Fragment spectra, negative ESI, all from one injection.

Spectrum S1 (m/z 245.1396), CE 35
msms = {171.1022: (100, "C9H15O3- (C3H6O2 lost)"), 245.1393: (57, "C12H21O5- precursor"), 183.1383: (21, "C11H19O2- (CH2O3 lost)"), 73.0290: (18, "C3H5O2-"), 173.0815: (11, "C8H13O4- (C4H8O lost)"), 227.1285: (9, "C12H19O4- (H2O lost)"), 153.8113: 6, 127.1132: (6, "C8H15O-"), 62.9721: 5}
Identity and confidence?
Ion formula C12H21O5-; adduct and structure open. Eluted at 8.7 min.

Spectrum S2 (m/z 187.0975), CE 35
msms = {125.0968: (100, "C8H13O- (CH2O3 lost)"), 187.0971: (52, "C9H15O4- precursor"), 97.0655: (15, "C6H9O- (C3H6O3 lost)"), 123.0812: (9, "C8H11O- (CH2O2 + H2O lost)"), 143.1073: 3}
Identity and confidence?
Ion formula C9H15O4-; adduct and structure open. Eluted at 8.4 min.

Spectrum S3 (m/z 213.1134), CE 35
msms = {151.1124: (100, "C10H15O- (CH2O3 lost)"), 213.1128: (83, "C11H17O4- precursor"), 169.1231: (44, "C10H17O2- (CO2 lost)"), 97.0653: (11, "C6H9O-"), 133.1016: (10, "C10H13- (CH4O4 lost)"), 148.9144: 9, 169.8577: 9, 195.1027: (9, "C11H15O3- (H2O lost)"), 100.9330: 9, 109.1354: 9, 142.8746: 8}
Identity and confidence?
Likely formula C11H18O4 ([M-H]-, ion C11H17O4-). Eluted at 8.9 min.

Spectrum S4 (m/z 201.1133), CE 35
msms = {139.1124: (100, "C9H15O- (CH2O3 lost)"), 201.1128: (80, "C10H17O4- precursor"), 183.1021: (12, "C10H15O3- (H2O lost)"), 137.0967: (6, "C9H13O- (CH2O2 + H2O lost)"), 111.0812: 3}
Best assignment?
Likely formula C10H18O4 ([M-H]-, ion C10H17O4-). Eluted at 8.8 min.

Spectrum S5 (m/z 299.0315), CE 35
msms = {237.0300: 100, 211.0507: (34, "C12H7N2O2- (C2O4 lost)"), 255.0408: (34, "C13H7N2O4- (CO2 lost)"), 209.0352: 33, 199.0508: (28, "C11H7N2O2- (C3O4 lost)"), 210.0427: 19, 299.0299: (14, "C14H7N2O6- precursor"), 181.0403: 12, 151.0398: 8, 185.0074: 7, 183.0561: (4, "C11H7N2O-"), 282.9947: 4, 94.9246: 4, 230.9956: 3, 74.9906: 3, 265.0723: 3, 126.9043: 3, 67.0298: 3, 100.9331: 3, 181.0770: 3, 141.1521: 3, 252.7932: 2, 76.9240: 2, 51.0761: 2}
Which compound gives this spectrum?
Likely formula C14H8N2O6 ([M-H]-, ion C14H7N2O6-). Eluted at 9.0 min.
Candidates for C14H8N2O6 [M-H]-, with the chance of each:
  Cinnabarinic acid, Nc1c(C(=O)O)c2nc3c(C(=O)O)cccc3oc-2cc1=O, p=0.50
  other, p=0.50

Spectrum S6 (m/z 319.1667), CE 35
msms = {319.1657: (100, "C17H23N2O4- precursor"), 150.0920: (31, "C9H12NO-"), 291.1710: (25, "C16H23N2O3- (CO lost)"), 124.0764: (21, "C7H10NO-"), 132.0815: (20, "C9H10N-"), 219.1497: (8, "C13H19N2O-"), 120.0814: (6, "C8H10N-"), 122.0971: (6, "C8H12N-"), 194.0820: (5, "C10H12NO3-"), 122.0607: (5, "C7H8NO-"), 166.0870: (4, "C9H12NO2-"), 136.8943: 4, 148.0765: (4, "C9H10NO-"), 165.1029: (3, "C9H13N2O-"), 247.1814: (3, "C15H23N2O- (C2O3 lost)"), 94.0658: (2, "C6H8N-"), 247.1442: (2, "C14H19N2O2- (C3H4O2 lost)"), 257.1655: (2, "C16H21N2O- (CH2O3 lost)"), 130.0659: (2, "C9H8N-"), 135.0686: 1, 125.0970: (1, "C8H13O-"), 275.1773: 1, 273.1597: (1, "C16H21N2O2- (CH2O2 lost)"), 176.0716: 1, 109.0653: 1, 106.0658: 1, 100.9336: 1, 233.1450: 1}
Best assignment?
Likely formula C17H24N2O4 ([M-H]-, ion C17H23N2O4-). Eluted at 8.7 min.
Candidates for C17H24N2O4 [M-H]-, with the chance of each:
  N,1-dicyclohexyl-2,4,5-trioxopyrrolidine-3-carboxamide, O=C(NC1CCCCC1)C1C(=O)C(=O)N(C2CCCCC2)C1=O, p=0.18
  other, p=0.82

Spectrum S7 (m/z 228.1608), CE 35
msms = {228.1601: (100, "C12H22NO3- precursor"), 167.1438: (45, "C11H19O- (CH3NO2 lost)"), 211.1335: (39, "C12H19O3- (NH3 lost)"), 210.1501: (4, "C12H20NO2- (H2O lost)"), 61.9817: 3, 193.1380: 3, 114.1079: 3}
Identity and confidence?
Likely formula C12H23NO3 ([M-H]-, ion C12H22NO3-). Eluted at 9.0 min.
Candidates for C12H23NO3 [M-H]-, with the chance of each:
  12-amino-12-oxododecanoic acid, NC(=O)CCCCCCCCCCC(=O)O (in silico), p=0.12
  other, p=0.88

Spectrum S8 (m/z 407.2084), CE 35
msms = {331.1910: (100, "C20H27O4- (piece *C(=O)C1(O)CCC2C3CCC4=CC(=O)CCC4(C)C3C(O)CC21C)"), 297.1492: (15, "C19H21O3-"), 282.1257: 9, 407.2069: (5, "C22H31O7- precursor"), 315.1599: (5, "C19H23O4- (C3H8O3 lost)"), 125.0605: (4, "C7H9O2-"), 189.0917: (3, "C12H13O2-"), 343.1911: (3, "C21H27O4- (CH2O2 + H2O lost)")}
What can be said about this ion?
Hydrocortisone, C21H30O5, [M+HCOO]-, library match (level 2). SMILES CC12CCC(=O)C=C1CCC1C2C(O)CC2(C)C1CCC2(O)C(=O)CO. Eluted at 9.0 min.

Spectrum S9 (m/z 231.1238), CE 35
msms = {83.0500: (100, "C5H7O-"), 171.1020: (51, "C9H15O3- (C2H4O2 lost)"), 151.0397: (50, "C8H7O3- (C3H12O2 lost)"), 231.1232: (41, "C11H19O5- precursor"), 81.0341: (34, "C5H5O-"), 99.9255: 24, 116.9280: 20, 169.1229: (15, "C10H17O2- (CH2O3 lost)"), 136.0161: 13, 200.8578: 12, 150.8475: 10}
Identity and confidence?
Ion formula C11H19O5-; adduct and structure open. Eluted at 8.4 min.

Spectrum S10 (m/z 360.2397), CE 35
msms = {360.2386: (100, "C18H34NO6- precursor"), 74.0244: (49, "C2H4NO2-"), 61.9879: 11, 184.1333: (4, "C10H18NO2-"), 77.0364: 3, 51.9276: 3, 88.9617: 3}
Annotation?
Ion formula C18H34NO6-; adduct and structure open. Eluted at 8.7 min.

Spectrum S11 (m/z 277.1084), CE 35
msms = {277.1078: (100, "C15H17O5- precursor"), 189.1283: (18, "C13H17O- (C2O4 lost)"), 149.0602: (15, "C9H9O2-"), 233.1180: (11, "C14H17O3- (CO2 lost)"), 259.0974: (10, "C15H15O4- (H2O lost)"), 209.0794: 8, 215.1071: (5, "C14H15O2- (CH2O3 lost)"), 100.9332: 4, 171.1174: (4, "C13H15-"), 85.0653: (4, "C5H9O-"), 111.0446: (3, "C6H7O2-"), 215.0955: 3, 57.0387: 3, 230.0624: 3, 80.8850: 3, 202.7662: 3, 181.0837: 3, 72.0165: 3, 95.9544: 3, 154.1520: 3, 183.0529: 3, 195.8388: 3, 66.9567: 2, 50.0049: 2}
Annotation?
Ion formula C15H17O5-; adduct and structure open. Eluted at 8.7 min.

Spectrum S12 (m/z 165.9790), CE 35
msms = {165.9787: (100, "C7H4NS2- precursor"), 134.0066: (35, "C7H4NS- (S lost)"), 102.0347: (4, "C7H4N- (S2 lost)"), 121.9043: 3, 85.9220: 1}
What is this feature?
2-Mercaptobenzothiazole, Sc1nc2ccccc2s1; C7H5NS2, [M-H]-. No standard was run. Eluted at 8.6 min.
Candidates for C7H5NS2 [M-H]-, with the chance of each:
  2-Mercaptobenzothiazole, Sc1nc2ccccc2s1, p=0.93
  other, p=0.07

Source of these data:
Species: Homo sapiens
Acquired on: Thermo Fusion Tribrid Orbitrap
Study design: The study examines how faecal microbiota transplantation combined with an anti-inflammatory diet changes the mucosal metabolome in ulcerative colitis. Recto-sigmoidal biopsies were taken from non-IBD controls and from patients before and after 7 weekly FMT-AID sessions.
Treatment: after FMT-AID
Clinical group: ulcerative colitis
Material: colon biopsy
Sample: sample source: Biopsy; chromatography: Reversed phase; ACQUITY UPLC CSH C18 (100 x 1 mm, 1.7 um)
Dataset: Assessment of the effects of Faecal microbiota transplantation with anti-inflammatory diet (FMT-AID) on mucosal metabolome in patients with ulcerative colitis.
